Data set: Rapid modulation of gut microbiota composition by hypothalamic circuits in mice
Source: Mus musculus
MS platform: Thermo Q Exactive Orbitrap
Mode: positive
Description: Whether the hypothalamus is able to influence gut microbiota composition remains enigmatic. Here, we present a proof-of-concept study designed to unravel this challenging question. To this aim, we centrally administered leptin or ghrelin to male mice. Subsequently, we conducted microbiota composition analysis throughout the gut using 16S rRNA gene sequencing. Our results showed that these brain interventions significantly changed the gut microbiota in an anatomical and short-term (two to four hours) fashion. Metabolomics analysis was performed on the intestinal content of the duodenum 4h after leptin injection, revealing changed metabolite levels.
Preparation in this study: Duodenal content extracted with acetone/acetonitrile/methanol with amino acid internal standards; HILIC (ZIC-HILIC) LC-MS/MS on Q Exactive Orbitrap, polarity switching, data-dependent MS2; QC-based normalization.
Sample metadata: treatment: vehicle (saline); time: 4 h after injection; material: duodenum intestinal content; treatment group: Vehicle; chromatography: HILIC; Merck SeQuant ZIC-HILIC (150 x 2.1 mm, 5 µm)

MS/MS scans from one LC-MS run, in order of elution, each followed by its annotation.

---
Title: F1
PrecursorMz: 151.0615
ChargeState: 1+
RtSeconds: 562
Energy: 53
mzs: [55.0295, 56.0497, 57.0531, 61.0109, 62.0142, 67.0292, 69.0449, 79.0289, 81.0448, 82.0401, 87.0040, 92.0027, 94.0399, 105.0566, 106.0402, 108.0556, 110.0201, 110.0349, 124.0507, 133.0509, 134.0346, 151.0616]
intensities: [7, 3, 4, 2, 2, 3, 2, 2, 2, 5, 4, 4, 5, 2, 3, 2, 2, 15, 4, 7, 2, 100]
label: ["C2H3N2+ loss of C4H4N2O", "C3H6N+ loss of C3HN3O", null, null, null, "C3H3N2+ loss of C3H4N2O", "C3H5N2+ loss of C3H2N2O", "C4H3N2+ loss of C2H4N2O", "C4H5N2+ loss of C2H2N2O", "C3H4N3+ loss of C3H3NO", null, null, "C4H4N3+ loss of C2H3NO", null, "C5H4N3+ loss of CH3NO", "C5H6N3+ loss of HNCO", null, "C4H4N3O+ loss of C2H3N", "C5H6N3O+ loss of HCN", "C6H5N4+ loss of H2O", "C6H4N3O+ loss of NH3", "C6H7N4O+ (precursor)"]
The ion is C6H7N4O+. Likely class: Imidazopyrimidines. Confidence 1.00.

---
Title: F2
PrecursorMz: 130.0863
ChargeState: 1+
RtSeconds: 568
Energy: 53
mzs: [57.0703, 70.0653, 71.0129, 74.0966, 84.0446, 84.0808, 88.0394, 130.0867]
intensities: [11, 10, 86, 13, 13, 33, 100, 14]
label: ["C4H9+ loss of C2H3NO2", "C4H8N+ loss of C2H4O2", "C3H3O2+ loss of C3H9N", "C4H12N+ loss of C2O2", "C4H6NO+ loss of C2H6O", "C5H10N+ loss of CH2O2", "C3H6NO2+ loss of C3H6", "C6H12NO2+ (precursor)"]
Ion C6H12NO2+, likely [M+H]+ of C6H11NO2; structure open. Confidence 0.94.
Structure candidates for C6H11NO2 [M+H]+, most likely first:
CC(C)NC(=O)C=CO (in silico), p=9%
3-propoxyprop-2-enamide, CCCOC=CC(N)=O, p=3%
3-hydroxy-N-propylprop-2-enamide, CCCNC(=O)C=CO, p=3%
none of these, p=85%

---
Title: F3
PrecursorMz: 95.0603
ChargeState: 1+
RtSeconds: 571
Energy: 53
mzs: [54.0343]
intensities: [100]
label: ["C3H4N+ loss of C2H3N"]
The ion is C5H7N2+. May be an in-source fragment. Confidence 1.00.

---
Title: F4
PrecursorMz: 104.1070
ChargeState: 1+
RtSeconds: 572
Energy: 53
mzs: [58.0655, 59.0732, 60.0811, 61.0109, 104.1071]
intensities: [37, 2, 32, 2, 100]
label: ["C3H8N+ loss of C2H6O", null, "C3H10N+ loss of C2H4O", null, "C5H14NO+ (precursor)"]
The ion is C5H14NO+. Likely class: Organonitrogen compounds. Confidence 1.00.

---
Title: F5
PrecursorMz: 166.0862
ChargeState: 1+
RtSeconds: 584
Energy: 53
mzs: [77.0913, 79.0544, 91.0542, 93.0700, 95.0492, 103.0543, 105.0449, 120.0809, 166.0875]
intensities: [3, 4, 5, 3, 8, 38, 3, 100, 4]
label: [null, "C6H7+ (*c1ccccc1)", "C7H7+ benzyl/tropylium", "C7H9+ (*Cc1ccccc1)", "C6H7O+ loss of C3H5NO", "C8H7+ loss of CH5NO2", null, "C8H10N+ phenylalanine immonium", "C9H12NO2+ (precursor)"]
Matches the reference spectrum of Phenylalanine. Formula C9H11NO2, ion [M+H]+, structure NC(Cc1ccccc1)C(=O)O. Class: Organic acids and derivatives > Carboxylic acids and derivatives.

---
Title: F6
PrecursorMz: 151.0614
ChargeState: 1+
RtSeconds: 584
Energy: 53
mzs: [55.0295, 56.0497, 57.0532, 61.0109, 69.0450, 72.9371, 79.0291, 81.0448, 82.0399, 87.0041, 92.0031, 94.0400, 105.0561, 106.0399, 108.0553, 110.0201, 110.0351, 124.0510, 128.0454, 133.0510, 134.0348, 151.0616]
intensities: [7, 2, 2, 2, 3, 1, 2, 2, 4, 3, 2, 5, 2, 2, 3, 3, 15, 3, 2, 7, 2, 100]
label: ["C2H3N2+ loss of C4H4N2O", "C3H6N+ loss of C3HN3O", null, null, "C3H5N2+ loss of C3H2N2O", null, "C4H3N2+ loss of C2H4N2O", "C4H5N2+ loss of C2H2N2O", "C3H4N3+ loss of C3H3NO", null, null, "C4H4N3+ loss of C2H3NO", null, "C5H4N3+ loss of CH3NO", "C5H6N3+ loss of HNCO", null, "C4H4N3O+ loss of C2H3N", "C5H6N3O+ loss of HCN", null, "C6H5N4+ loss of H2O", "C6H4N3O+ loss of NH3", "C6H7N4O+ (precursor)"]
The ion is C6H7N4O+. Likely class: Imidazopyrimidines. Confidence 1.00.

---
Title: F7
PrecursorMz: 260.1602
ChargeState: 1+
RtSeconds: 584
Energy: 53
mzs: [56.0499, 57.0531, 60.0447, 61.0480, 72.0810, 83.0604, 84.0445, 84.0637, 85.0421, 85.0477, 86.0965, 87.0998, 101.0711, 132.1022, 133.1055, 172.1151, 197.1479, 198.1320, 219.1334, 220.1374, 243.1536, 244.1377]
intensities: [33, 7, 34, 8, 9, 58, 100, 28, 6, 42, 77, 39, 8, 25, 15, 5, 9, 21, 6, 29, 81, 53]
label: ["C3H6N+", null, "C2H6NO+", null, "C4H10N+", "C4H7N2+", "C4H6NO+", null, null, null, "C5H12N+", null, "C4H9N2O+", "C6H14NO2+", null, null, null, null, "C9H19N2O4+ loss of C2H3N", null, null, null]
The ion is C11H22N3O4+. Another ion of the same compound would help confirm this. Confidence 0.97.

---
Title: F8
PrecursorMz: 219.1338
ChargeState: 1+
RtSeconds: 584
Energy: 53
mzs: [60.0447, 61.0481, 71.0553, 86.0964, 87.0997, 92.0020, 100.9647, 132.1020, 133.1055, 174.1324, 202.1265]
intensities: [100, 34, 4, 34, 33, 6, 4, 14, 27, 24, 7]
label: ["C2H6NO+", null, null, "C5H12N+", null, null, null, "C6H14NO2+ loss of C3H5NO2", null, null, null]
Ion C9H19N2O4+, likely [M+H]+ of C9H18N2O4; structure open. Likely class: Carboxylic acids and derivatives. Confidence 1.00.
Structure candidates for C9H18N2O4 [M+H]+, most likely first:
Serylleucine, CC(C)CC(NC(=O)C(N)CO)C(=O)O, p=18%
none of these, p=82%

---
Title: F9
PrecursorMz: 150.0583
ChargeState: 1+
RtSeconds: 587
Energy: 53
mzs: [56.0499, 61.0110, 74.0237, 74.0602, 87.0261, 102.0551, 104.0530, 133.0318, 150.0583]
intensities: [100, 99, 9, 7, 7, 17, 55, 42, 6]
label: ["C3H6N+ loss of C2H6O2S", "C2H5S+ loss of C3H7NO2", "C2H4NO2+ loss of C3H8S", "C3H8NO+ loss of C2H4OS", "C4H7S+ loss of CH5NO2", "C4H8NO2+ loss of CH4S", "C4H10NS+ loss of CH2O2", "C5H9O2S+ loss of NH3", "C5H12NO2S+ (precursor)"]
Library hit: Methionine; C5H11NO2S; [M+H]+; CSCCC(N)C(=O)O. Compound class: Organic acids and derivatives > Carboxylic acids and derivatives.

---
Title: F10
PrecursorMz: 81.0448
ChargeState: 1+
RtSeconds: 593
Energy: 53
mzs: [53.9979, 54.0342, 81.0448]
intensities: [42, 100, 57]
label: [null, "C3H4N+ loss of HCN", "C4H5N2+ (precursor)"]
Ion C4H5N2+, likely [M+H]+ of C4H4N2; structure open. Confidence 0.90.
Structure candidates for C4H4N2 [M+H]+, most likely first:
Pyrimidine, c1cncnc1, p=30%
Pyrazine, c1cnccn1, p=17%
Succinonitrile, N#CCCC#N, p=9%
Pyridazine, c1ccnnc1, p=8%
cyclobut-3-ene-1,2-diimine, N=c1ccc1=N, p=6%
none of these, p=30%

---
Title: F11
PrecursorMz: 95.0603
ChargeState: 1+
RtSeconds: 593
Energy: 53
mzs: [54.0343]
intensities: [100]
label: ["C3H4N+ loss of C2H3N"]
The ion is C5H7N2+. Confidence 1.00.

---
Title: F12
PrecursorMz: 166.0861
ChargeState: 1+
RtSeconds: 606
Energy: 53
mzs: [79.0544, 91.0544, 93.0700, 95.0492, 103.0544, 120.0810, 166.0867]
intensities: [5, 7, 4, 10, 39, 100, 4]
label: ["C6H7+ (*c1ccccc1)", "C7H7+ benzyl/tropylium", "C7H9+ (*Cc1ccccc1)", "C6H7O+ loss of C3H5NO", "C8H7+ loss of CH5NO2", "C8H10N+ phenylalanine immonium", "C9H12NO2+ (precursor)"]
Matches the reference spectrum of Phenylalanine. Formula C9H11NO2, ion [M+H]+, structure NC(Cc1ccccc1)C(=O)O. Belongs to Organic acids and derivatives / Carboxylic acids and derivatives.
